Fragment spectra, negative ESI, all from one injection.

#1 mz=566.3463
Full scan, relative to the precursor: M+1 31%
strong (>30%): 281.247 [C18H33O2-]
medium (5-30%): 224.068 [C7H15NO5P-] 506.323 [C25H49NO7P-]
weak (<5%): 78.959 168.042 242.079 282.251
-> [M+HCOO]- of LPC 18:1, C26H52NO7P (rule-based lipid annotation). It comes off at 803 s. Energy setting: 35.

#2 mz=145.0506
strong (>30%): 55.944 83.050 [C5H7O-] 101.060 [C5H9O2-] 130.066
-> Ion formula C6H9O4-; adduct and structure open. It comes off at 895 s. Energy setting: 35.

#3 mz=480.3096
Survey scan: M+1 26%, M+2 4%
strong (>30%): 255.232 [C16H31O2-]
medium (5-30%): 78.959 [O3P-] 224.068 [C7H15NO5P-] 480.308 [C23H47NO7P- (precursor)]
weak (<5%): 168.042 256.235
-> Ion formula C23H47NO7P-; adduct and structure open. Class: Glycerophospholipids. It comes off at 792 s. Energy setting: 35.

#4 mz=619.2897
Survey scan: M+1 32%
strong (>30%): 78.959 [O3P-] 152.995 [C3H6O5P-] 241.011 [C6H10O8P-] 303.232 [C20H31O2-] 619.287 [C29H48O12P- (precursor)]
medium (5-30%): 96.969 [H2O4P-] 205.195 [C15H25-] 259.242 [C19H31-] 315.048 [C9H16O10P-]
weak (<5%): 174.955
-> Level 3: LPI 20:4 | C29H49O12P | [M-H]-. It comes off at 801 s. Energy setting: 35.

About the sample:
Sample origin: Homo sapiens
Mass spectrometer: Thermo Orbitrap Fusion Lumos Tribrid
Study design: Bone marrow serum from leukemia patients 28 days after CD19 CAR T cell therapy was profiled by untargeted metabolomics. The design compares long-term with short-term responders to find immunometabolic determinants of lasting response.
Method: reversed-phase negative
Clinical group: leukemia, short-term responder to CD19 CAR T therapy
Material: bone marrow serum
Time: day 28 after CAR T infusion
Treatment: CD19 CAR T cell therapy
Project: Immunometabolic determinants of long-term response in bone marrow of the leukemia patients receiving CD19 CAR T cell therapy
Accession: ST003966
